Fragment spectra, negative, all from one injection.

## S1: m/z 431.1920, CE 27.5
59.0138=100% <C2H3O2->; 71.0138=20% <C3H3O2->; 85.0293=5% <C4H5O2->; 89.0245=24% <C3H5O3->; 99.0452=13% <C5H7O2->; 101.0243=12% <C4H5O3->; 113.0246=8% <C5H5O3->; 119.0350=7% <C4H7O4->; 207.1384=17%; 251.1286=70%; 252.1324=5%; 431.1913=20% <C20H31O10- precursor>
Identity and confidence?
Likely formula C20H32O10 ([M-H]-, ion C20H31O10-). Confidence 0.99.

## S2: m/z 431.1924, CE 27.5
59.0138=100% <C2H3O2->; 71.0138=10% <C3H3O2->; 73.0293=4%; 85.0295=5% <C4H5O2->; 89.0243=4%; 101.0243=7% <C4H5O3->; 101.0608=7% <C5H9O2->; 113.0245=4%; 159.0810=3%; 165.1284=14% <C11H17O->; 183.1390=48% <C11H19O2->; 219.1027=3%; 227.1289=61% <C12H19O4->; 228.1327=5%; 249.1125=3%; 275.0928=5%; 293.1026=3%
What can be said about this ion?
Likely formula C20H32O10 ([M-H]-, ion C20H31O10-). Confidence 0.96.

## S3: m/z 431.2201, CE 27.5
78.9590=69% <O3P->; 96.9697=6% <H2O4P->; 152.9958=100% <C3H6O5P->; 171.0063=3%; 431.2199=7% <C21H36O7P- precursor>
Annotation?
Lipid LPA 18:3 (C21H37O7P, [M-H]-); chains and positions are not fixed. Confidence 0.97.

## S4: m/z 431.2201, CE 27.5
78.9590=81% <O3P->; 96.9695=6% <H2O4P->; 152.9958=100% <C3H6O5P->; 171.0063=3%; 431.2196=9% <C21H36O7P- precursor>
What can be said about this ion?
Lipid LPA 18:3 (C21H37O7P, [M-H]-); chains and positions are not fixed. Confidence 0.97.

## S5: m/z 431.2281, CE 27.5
59.0138=100% <C2H3O2->
What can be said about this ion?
Composition C21H35O9-; not identified further. Confidence 1.00.

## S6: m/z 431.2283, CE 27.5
59.0138=100% <C2H3O2->; 71.0138=5% <C3H3O2->; 155.1079=3%; 227.1651=5% <C13H23O3->
Best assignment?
Composition C21H35O9-; not identified further. Confidence 1.00.

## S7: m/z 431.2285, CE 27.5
59.0138=100% <C2H3O2->; 71.0138=27% <C3H3O2->; 73.0294=39% <C3H5O2->; 83.0138=7% <C4H3O2->; 85.0295=5% <C4H5O2->; 89.0244=9% <C3H5O3->; 101.0244=28% <C4H5O3->; 113.0245=14% <C5H5O3->; 153.0922=11%; 161.0454=7% <C6H9O5->; 209.1546=9% <C13H21O2->; 371.2083=3% <C19H31O7- (C2H4O2 lost)>
Identity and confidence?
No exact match. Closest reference: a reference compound, CC(O)C=CC1C(C)C(OC2OC(CO)C(O)C(O)C2O)C(O)CC1(C)C ([M+CH3COO]- 449.2392), shifted by -18.0106 (-H2O). That gives C21H35O9-. The link is tentative. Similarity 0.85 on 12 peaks.

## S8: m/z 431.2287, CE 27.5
59.0138=100% <C2H3O2->; 115.0400=8% <C5H7O3->
Best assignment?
Level 3: related to the [M-H]- ion of Geranyl 6-O-alpha-L-arabinofuranosyl-beta-D-glucopyranoside, CC(C)=CCCC(C)=CCOC1OC(COC2OC(CO)C(O)C2O)C(O)C(O)C1O, with -O (-15.9949 Da). Formula C21H36O9, [M-H]-. The formula is firmer than the structure.

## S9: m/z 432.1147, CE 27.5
59.0138=100% <C2H3O2->; 60.0170=4%; 61.9883=51%; 71.0138=7% <C3H3O2->; 73.0294=4% <C3H5O2->; 89.0246=3%; 101.0246=5% <C4H5O3->; 113.0245=4%
What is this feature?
Level 4: C17H22NO12-.

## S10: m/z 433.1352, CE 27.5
59.0138=52% <C2H3O2->; 71.0137=4% <C3H3O2->; 96.9603=7%; 108.0217=7%; 109.0294=3%; 134.9158=6%; 135.0454=11% <C8H7O2->; 138.9708=4%; 148.0168=24%; 153.0558=25% <C8H9O3->; 163.0401=39% <C9H7O3->; 181.0507=43% <C9H9O4->; 196.0370=3%; 211.0610=100% <C10H11O5->; 212.0642=7%
Annotation?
Composition C18H25O12-; not identified further. Confidence 0.99.

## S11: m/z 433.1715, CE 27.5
59.0138=100% <C2H3O2->; 211.0973=6% <C11H15O4->
What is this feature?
Composition C19H29O11-; not identified further. Confidence 1.00.
Ranked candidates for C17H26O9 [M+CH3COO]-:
  Dihydrosyringin, COc1cc(CCCO)cc(OC)c1OC1OC(CO)C(O)C(O)C1O (19%)
  something else (81%)

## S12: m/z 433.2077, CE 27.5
59.0138=100% <C2H3O2->; 71.0138=5% <C3H3O2->; 89.0245=4%; 101.0245=4%; 241.1443=4%
What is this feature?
Composition C20H33O10-; not identified further. Confidence 1.00.

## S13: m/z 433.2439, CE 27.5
59.0138=100% <C2H3O2->; 71.0138=51% <C3H3O2->; 73.0294=10% <C3H5O2->; 83.0140=5% <C4H3O2->; 85.0295=15% <C4H5O2->; 87.0453=5%; 89.0245=36% <C3H5O3->; 95.0139=5% <C5H3O2->; 101.0244=32% <C4H5O3->; 113.0245=21% <C5H5O3->; 119.0350=16% <C4H7O4->; 143.0349=4% <C6H7O4->; 159.0660=3%; 161.0455=19% <C6H9O5->; 179.0562=8%; 271.1916=6% <C15H27O4- (C6H10O5 lost)>; 433.2445=26% <C21H37O9- precursor>
What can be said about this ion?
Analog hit: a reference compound | CC(O)C=CC1C(C)C(OC2OC(CO)C(O)C(O)C2O)C(O)CC1(C)C | [M-H]- | delta +44.0262 | +C2H4O. Formula C21H38O9, [M-H]-. Treat the relationship as a lead only.

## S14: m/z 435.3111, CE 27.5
57.0345=24% <C3H5O->; 65.0031=9% <C4HO->; 81.0346=25% <C5H5O->; 83.0138=12% <C4H3O2->; 109.0293=4% <C6H5O2->; 123.0450=5% <C7H7O2->; 123.0820=8% <C8H11O->; 125.0245=100% <C6H5O3->; 125.0605=5% <C7H9O2->; 153.0186=3%; 167.0709=4%; 307.2996=9%; 309.2800=13% <C20H37O2- (C6H6O3 lost)>; 391.3209=5%; 435.3107=36% <C26H43O5- precursor>
Identity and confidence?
Likely formula C26H44O5 ([M-H]-, ion C26H43O5-). Confidence 0.93.
Ranked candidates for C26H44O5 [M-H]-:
  1-(2,4,6-trihydroxyphenyl)-15-hydroxy-1-eicosanone, CCCCCC(O)CCCCCCCCCCCCCC(=O)c1c(O)cc(O)cc1O (24%)
  something else (76%)

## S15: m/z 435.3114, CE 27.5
57.0345=15% <C3H5O->; 59.0139=4%; 65.0032=22% <C4HO->; 81.0345=5% <C5H5O->; 83.0139=7% <C4H3O2->; 125.0245=100% <C6H5O3->; 391.3202=10%; 435.3112=59% <C26H43O5- precursor>
What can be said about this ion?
Composition C26H43O5-; not identified further. Confidence 0.98.

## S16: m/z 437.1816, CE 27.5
59.0138=100% <C2H3O2->; 99.0452=20% <C5H7O2->; 203.1085=8% <C13H15O2->; 247.0976=10% <C14H15O4- (C8H14O5 lost)>
Identity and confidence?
Tentative composition C22H29O9-. Confidence 0.86.

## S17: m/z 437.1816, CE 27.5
59.0138=100% <C2H3O2->; 61.9883=74%; 70.0449=14%; 71.0138=7% <C3H3O2->; 73.0294=10% <C3H5O2->; 96.9600=8%; 97.0659=96% <C6H9O->; 99.0452=10% <C5H7O2->; 101.0246=6% <C4H5O3->; 115.9208=44%; 124.0167=17% <C6H4O3-•>; 139.0405=22% <C7H7O3->; 145.0300=6% <C9H5O2->; 162.0323=17% <C9H6O3-•>; 163.0399=18% <C9H7O3->; 177.0556=53% <C10H9O3->; 178.0631=16% <C10H10O3-•>; 209.0280=6%; 231.1027=11% <C14H15O3->; 260.1043=12%; 275.1285=82%; 276.1315=11%
What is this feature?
Composition C22H29O9-; not identified further. Confidence 0.91.

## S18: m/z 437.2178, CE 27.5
59.0138=12% <C2H3O2->; 122.0374=7%; 134.0374=5%; 135.0452=12% <C8H7O2->; 148.0531=11% <C9H8O2-•>; 149.0608=36% <C9H9O2->; 150.0687=17% <C9H10O2-•>; 163.0763=5% <C10H11O2->; 209.1181=7% <C12H17O3->; 218.1313=8%; 219.1387=4%; 232.1467=100% <C15H20O2-•>; 233.1541=63%; 234.1581=5%; 247.1334=5%
Identity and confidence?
Likely formula C23H34O8 ([M-H]-, ion C23H33O8-). Likely class: Prenol lipids. Confidence 0.99.

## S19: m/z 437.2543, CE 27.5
59.0138=100% <C2H3O2->; 61.9883=11%; 99.0449=6% <C5H7O2->; 161.0240=4%; 179.9887=12%; 192.9964=3%; 194.0043=5%; 195.0120=17%; 209.0285=4%; 210.0354=10%; 222.0354=3%; 307.1006=12%; 419.2427=4%
Best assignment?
Composition C24H37O7-; not identified further. Likely class: Prenol lipids. Confidence 0.94.

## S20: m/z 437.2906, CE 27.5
57.0345=12% <C3H5O->; 59.0137=5% <C2H3O2->; 81.0346=58% <C5H5O->; 125.0244=100% <C6H5O3->; 126.0277=3%; 291.2693=8% <C20H35O- (C5H6O5 lost)>; 311.2591=22% <C19H35O3- (C6H6O3 lost)>; 351.2904=4% <C22H39O3- (C3H2O3 lost)>; 375.2897=7%; 393.3011=4% <C24H41O4- (CO2 lost)>; 419.2798=20%; 420.2835=3%; 437.2893=14% <C25H41O6- precursor>
Identity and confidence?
Composition C25H41O6-; not identified further. Likely class: Fatty Acyls. Confidence 1.00.

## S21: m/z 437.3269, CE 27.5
57.0345=36% <C3H5O->; 81.0346=53% <C5H5O->; 83.0138=4% <C4H3O2->; 83.0503=8% <C5H7O->; 99.0452=8% <C5H7O2->; 125.0244=100% <C6H5O3->; 125.0607=4% <C7H9O2->; 293.2841=3%; 437.3269=44% <C26H45O5- precursor>
What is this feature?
Likely formula C26H46O5 ([M-H]-, ion C26H45O5-). Confidence 0.93.
Ranked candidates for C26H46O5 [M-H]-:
  O=c1cc(O)cc(CC(O)CCCCCCCCCCCCCCCCCCCO)o1 (in silico) (12%)
  CCCCCCCCCCCCCCCCCC(O)CC(O)Cc1cc(O)cc(=O)o1 (in silico) (3%)
  something else (85%)

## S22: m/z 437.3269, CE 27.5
57.0345=22% <C3H5O->; 81.0345=67% <C5H5O->; 83.0138=9% <C4H3O2->; 125.0244=53% <C6H5O3->; 437.3268=100% <C26H45O5- precursor>
What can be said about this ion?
Likely formula C26H46O5 ([M-H]-, ion C26H45O5-). Likely class: Fatty Acyls. Confidence 0.93.
Ranked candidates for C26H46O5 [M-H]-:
  O=c1cc(O)cc(CC(O)CCCCCCCCCCCCCCCCCCCO)o1 (in silico) (12%)
  CCCCCCCCCCCCCCCCCC(O)CC(O)Cc1cc(O)cc(=O)o1 (in silico) (3%)
  something else (85%)

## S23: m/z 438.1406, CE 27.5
59.0138=79% <C2H3O2->; 60.0170=5%; 61.9883=100%; 99.0451=18% <C5H7O2->
Which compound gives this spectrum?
Level 4: C20H24NO10-.

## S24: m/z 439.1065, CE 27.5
79.9574=23%; 96.9601=100% <HO4S->; 120.9966=3%; 439.1074=48% <C20H23O9S- precursor>
What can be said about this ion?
Likely formula C20H24O9S ([M-H]-, ion C20H23O9S-). Confidence 0.92.
Ranked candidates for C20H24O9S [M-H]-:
  COc1cc(CC2COC(c3ccc(O)c(OC)c3)C2COS(=O)(=O)O)ccc1O (in silico) (13%)
  COc1cc(C2c3cc(O)c(OC)cc3CC(CO)C2COS(=O)(=O)O)ccc1O (5%)
  something else (82%)

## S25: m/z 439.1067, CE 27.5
79.9574=54%; 95.9523=14%; 96.9601=100% <HO4S->; 110.9758=6% <CH3O4S->; 424.0835=3%; 439.1065=88% <C20H23O9S- precursor>
What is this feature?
Likely formula C20H24O9S ([M-H]-, ion C20H23O9S-). Confidence 0.93.
Ranked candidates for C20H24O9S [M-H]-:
  COc1cc(CC2COC(c3ccc(O)c(OC)c3)C2COS(=O)(=O)O)ccc1O (in silico) (13%)
  COc1cc(C2c3cc(O)c(OC)cc3CC(CO)C2COS(=O)(=O)O)ccc1O (5%)
  something else (82%)

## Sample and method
Source given for the study: Helianthus annuus
Instrument: Q Exactive
Title: Reference metabolome of Helianthus annuus, several tissues, redundant spectra removed
